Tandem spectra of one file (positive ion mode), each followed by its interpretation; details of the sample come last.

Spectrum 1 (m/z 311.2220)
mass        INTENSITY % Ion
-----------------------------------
95.0856     38          C7H11+
99.0441     36          C5H7O2+
107.0856    76          C8H11+
109.1014    37          C8H13+
123.0807    47          C8H11O+
125.0964    89          C8H13O+
127.1120    45          C8H15O+
149.0599    100         C9H9O2+
155.1068    37          C9H15O2+
275.2006    35          C18H27O2+ (loss of 2 H2O)
Call: Composition C18H31O4+; not identified further. Estimated probability 0.99. RT 3.7 min.

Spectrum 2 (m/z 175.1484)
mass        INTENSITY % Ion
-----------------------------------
69.0702     7           C5H9+
81.0701     15          C6H9+ (loss of C7H10)
95.0856     12          C7H11+ (loss of C6H8)
105.0700    21          C8H9+ (loss of C5H10)
107.0857    7           C8H11+ (loss of C5H8)
119.0858    60          C9H11+ (loss of C4H8)
133.1015    72          C10H13+ (loss of C3H6)
134.1048    8
147.1172    13          C11H15+ (loss of C2H4)
175.1485    100         precursor
Call: Composition C13H19+; not identified further. Estimated probability 1.00. RT 3.7 min.
Structure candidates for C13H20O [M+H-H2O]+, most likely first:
  2,5,5-trimethyl-1,3,6,7-tetrahydronaphthalen-2-ol, CC1(O)CC=C2C(=CCCC2(C)C)C1 0.12
  CC1=CC2=CC(O)CC(C)(C)C2CC1 (in silico) 0.03
  none of these 0.85

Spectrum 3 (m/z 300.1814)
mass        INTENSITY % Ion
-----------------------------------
89.0598     27          C4H9O2+
93.0700     21          C7H9+
99.0441     59          C5H7O2+
109.0650    18          C7H9O+
121.1014    40          C9H13+
137.0965    19          C9H13O+
183.1022    26          C10H15O3+
247.1329    32          C15H19O3+ (loss of 2 H2O + NH3)
265.1436    100         C15H21O4+ (loss of H2O + NH3)
266.1473    18
Call: Likely formula C15H22O5 ([M+NH4]+, ion C15H26NO5+). Estimated probability 0.94. RT 3.4 min.

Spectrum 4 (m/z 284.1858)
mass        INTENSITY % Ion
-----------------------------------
81.0701     70          C6H9+
93.0699     67          C7H9+
95.0856     73          C7H11+
99.0442     88          C5H7O2+
111.0806    94          C7H11O+
121.1014    71          C9H13+
155.1069    60          C9H15O2+
163.0754    87
249.1487    100         C15H21O3+ (loss of H2O + NH3)
267.1595    59          C15H23O4+ (loss of NH3)
Call: Composition C15H26NO4+; not identified further. Estimated probability 0.99. RT 3.8 min.

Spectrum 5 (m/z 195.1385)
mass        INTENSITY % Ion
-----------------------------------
67.0546     56          C5H7+
79.0544     37          C6H7+
81.0700     100         C6H9+
89.0598     52
91.0542     31          C7H7+
93.0699     73          C7H9+
95.0856     38          C7H11+
107.0856    46          C8H11+ (loss of C4H8O2)
133.1015    43          C10H13+ (loss of C2H6O2)
135.1172    50          C10H15+ (loss of C2H4O2)
Call: Composition C12H19O2+; not identified further. Estimated probability 1.00. RT 3.9 min.

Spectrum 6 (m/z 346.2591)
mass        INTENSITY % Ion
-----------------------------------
107.0857    42          C8H11+
127.1120    57          C8H15O+
143.0706    59          C7H11O3+
155.1068    45          C9H15O2+
175.1484    40          C13H19+
193.1593    82
211.1696    100         C13H23O2+
275.2007    44          C18H27O2+ (loss of H9NO3)
293.2113    54          C18H29O3+ (loss of 2 H2O + NH3)
311.2218    85          C18H31O4+ (loss of H2O + NH3)
Call: Likely formula C18H32O5 ([M+NH4]+, ion C18H36NO5+). Estimated probability 0.91. RT 3.5 min.

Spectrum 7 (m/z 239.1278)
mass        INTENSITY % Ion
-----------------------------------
57.0340     5           C3H5O+
59.0496     84          C3H7O+
60.0529     3
105.0336    100         C7H5O+
106.0369    8
117.0911    3
123.0442    3
163.0754    82          C10H11O2+ (loss of C3H8O2)
164.0788    10
Call: Likely formula C13H18O4 ([M+H]+, ion C13H19O4+). Estimated probability 0.99. RT 3.9 min.
Structure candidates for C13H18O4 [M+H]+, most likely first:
  1-(1-hydroxypropan-2-yloxy)propan-2-yl benzoate, CC(CO)OCC(C)OC(=O)c1ccccc1 0.05
  3-(3-hydroxypropoxy)propyl benzoate, O=C(OCCCOCCCO)c1ccccc1 0.04
  1-(2-hydroxypropoxy)propan-2-yl benzoate, CC(O)COCC(C)OC(=O)c1ccccc1 0.03
  none of these 0.88

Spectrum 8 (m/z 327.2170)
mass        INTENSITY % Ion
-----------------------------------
99.0441     13          C5H7O2+
107.0856    9           C8H11+
123.0807    9           C8H11O+
127.1120    10          C8H15O+
145.0498    24          C6H9O4+
149.0599    100         C9H9O2+
163.1117    16          C11H15O+
205.1225    10
249.1849    10          C16H25O2+ (loss of C2H6O3)
291.1956    13          C18H27O3+ (loss of 2 H2O)
Call: Composition C18H31O5+; not identified further. Estimated probability 0.93. RT 3.7 min.

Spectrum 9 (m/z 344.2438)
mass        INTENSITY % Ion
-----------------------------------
95.0855     58          C7H11+
99.0441     66          C5H7O2+
127.1120    53          C8H15O+
149.0599    88          C9H9O2+
163.0754    54          C10H11O2+
191.1070    62
209.1174    56
227.1643    63          C13H23O3+
291.1955    100         C18H27O3+ (loss of 2 H2O + NH3)
309.2062    68          C18H29O4+ (loss of H2O + NH3)
Call: Likely formula C18H30O5 ([M+NH4]+, ion C18H34NO5+). Estimated probability 0.97. RT 3.9 min.

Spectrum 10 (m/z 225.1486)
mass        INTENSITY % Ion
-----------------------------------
71.0495     57          C4H7O+
85.0649     98          C5H9O+
99.0442     62          C5H7O2+
107.0857    75          C8H11+
109.0650    57          C7H9O+
109.1014    57          C8H13+
123.0807    100         C8H11O+
155.1069    87          C9H15O2+ (loss of C4H6O)
207.1384    61          C13H19O2+ (loss of H2O)
225.1487    90          precursor
Call: Composition C13H21O3+; not identified further. Estimated probability 1.00. RT 3.5 min.

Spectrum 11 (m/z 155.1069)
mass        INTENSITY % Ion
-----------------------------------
55.0547     23          C4H7+
67.0546     41          C5H7+ (loss of C4H8O2)
71.0494     23          C4H7O+ (loss of C5H8O)
71.0858     42          C5H11+ (loss of C4H4O2)
85.0285     33          C4H5O2+ (loss of C5H10)
93.0699     20          C7H9+ (loss of C2H6O2)
95.0855     100         C7H11+ (loss of C2H4O2)
99.0805     15          C6H11O+ (loss of C3H4O)
109.1013    44          C8H13+ (loss of CH2O2)
119.0858    13          C9H11+ (loss of 2 H2O)
Call: Composition C9H15O2+; not identified further. Estimated probability 1.00. RT 3.6 min.

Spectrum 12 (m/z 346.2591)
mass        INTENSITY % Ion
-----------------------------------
81.0701     56          C6H9+
93.0699     54          C7H9+
95.0856     61          C7H11+
107.0856    87          C8H11+
109.1014    48          C8H13+
121.1015    58          C9H13+
125.0964    90          C8H13O+
133.1016    49          C10H13+
275.2007    100         C18H27O2+ (loss of H9NO3)
293.2113    46          C18H29O3+ (loss of 2 H2O + NH3)
Call: Composition C18H36NO5+; not identified further. Estimated probability 1.00. RT 3.7 min.

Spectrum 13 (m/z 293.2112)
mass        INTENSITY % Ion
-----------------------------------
93.0700     46          C7H9+
95.0856     56          C7H11+
99.0441     53          C5H7O2+
105.0701    58          C8H9+
107.0857    100         C8H11+
123.0807    70          C8H11O+
125.0964    67          C8H13O+
127.1121    76          C8H15O+
175.1484    50          C13H19+
193.1593    55          C13H21O+
Call: Composition C18H29O3+; not identified further. Estimated probability 1.00. RT 3.5 min.

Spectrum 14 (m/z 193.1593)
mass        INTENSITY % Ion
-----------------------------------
93.0699     16          C7H9+
95.0855     6           C7H11+ (loss of C6H10O)
105.0700    6           C8H9+ (loss of C5H12O)
107.0856    23          C8H11+ (loss of C5H10O)
119.0858    19          C9H11+ (loss of C4H10O)
133.1015    34          C10H13+ (loss of C3H8O)
135.1171    100         C10H15+ (loss of C3H6O)
136.1205    13
175.1484    40          C13H19+ (loss of H2O)
193.1592    16          precursor
Call: Composition C13H21O+; not identified further. Estimated probability 1.00. RT 3.7 min.

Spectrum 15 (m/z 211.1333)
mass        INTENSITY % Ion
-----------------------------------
85.0649     12          C5H9O+
99.0441     29          C5H7O2+
105.0336    61          C7H5O+
119.0858    10          C9H11+ (loss of C3H8O3)
125.0964    11          C8H13O+ (loss of C4H6O2)
133.1015    18          C10H13+ (loss of C2H6O3)
135.1172    24          C10H15+ (loss of C2H4O3)
149.0599    100         C9H9O2+ (loss of C3H10O)
150.0632    11
175.1485    13
Call: Composition C12H19O3+; not identified further. Estimated probability 1.00. RT 3.8 min.

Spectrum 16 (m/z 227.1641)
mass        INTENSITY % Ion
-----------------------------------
71.0494     43          C4H7O+
81.0701     40          C6H9+
95.0856     55          C7H11+
99.0441     57          C5H7O2+
109.1014    100         C8H13+
123.0807    43          C8H11O+
149.0598    56
149.1327    40          C11H17+ (loss of C2H6O3)
153.0548    84
209.1538    38          C13H21O2+ (loss of H2O)
Call: Composition C13H23O3+; not identified further. Estimated probability 1.00. RT 3.9 min.

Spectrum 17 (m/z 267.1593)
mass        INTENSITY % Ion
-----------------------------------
93.0700     16          C7H9+
95.0856     16          C7H11+
99.0442     15          C5H7O2+
123.0807    20          C8H11O+
125.0600    17          C7H9O2+
137.0965    17          C9H13O+
165.0912    45          C10H13O2+
183.1020    100         C10H15O3+ (loss of C5H8O)
191.1071    17          C12H15O2+ (loss of C3H8O2)
249.1486    21          C15H21O3+ (loss of H2O)
Call: Composition C15H23O4+; not identified further. Estimated probability 1.00. RT 3.5 min.

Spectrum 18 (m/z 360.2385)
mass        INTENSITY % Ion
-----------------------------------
59.0496     100         C3H7O+
99.0441     80          C5H7O2+
107.0857    66          C8H11+
109.0650    66          C7H9O+
123.0807    61          C8H11O+
125.0964    92          C8H13O+
143.1070    65          C8H15O2+
289.1800    53          C18H25O3+ (loss of H9NO3)
307.1905    63          C18H27O4+ (loss of 2 H2O + NH3)
325.1649    65
Call: Likely formula C18H30O6 ([M+NH4]+, ion C18H34NO6+). Estimated probability 0.95. RT 3.4 min.

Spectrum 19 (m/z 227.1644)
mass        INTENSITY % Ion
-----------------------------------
95.0856     15          C7H11+
99.0442     21          C5H7O2+
109.1014    46          C8H13+
121.1015    16          C9H13+
123.0807    36          C8H11O+
127.1121    15          C8H15O+
133.1016    21          C10H13+ (loss of C3H10O3)
149.0600    28
151.1120    31          C10H15O+ (loss of C3H8O2)
209.1541    100         C13H21O2+ (loss of H2O)
Call: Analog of 7-methylidene-10-oxo-4-propan-2-ylundec-5-enoic acid (C=C(C=CC(CCC(=O)O)C(C)C)CCC(C)=O); mass difference -26.0157, -C2H2. That gives C13H22O3 ([M+H]+). Treat the relationship as a lead only. RT 3.7 min.

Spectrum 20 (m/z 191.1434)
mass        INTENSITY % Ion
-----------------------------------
107.0856    12          C8H11+ (loss of C5H8O)
119.0858    9           C9H11+ (loss of C4H8O)
121.1014    8           C9H13+ (loss of C4H6O)
133.1015    100         C10H13+ (loss of C3H6O)
134.1049    11
135.1172    9           C10H15+ (loss of C3H4O)
137.0965    21          C9H13O+ (loss of C4H6)
149.1327    11          C11H17+ (loss of C2H2O)
173.1328    11          C13H17+ (loss of H2O)
191.1434    11          precursor
Call: Composition C13H19O+; not identified further. Estimated probability 1.00. RT 3.5 min.

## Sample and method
Organism or sample type: Homo sapiens
MS platform: Q Exactive
Study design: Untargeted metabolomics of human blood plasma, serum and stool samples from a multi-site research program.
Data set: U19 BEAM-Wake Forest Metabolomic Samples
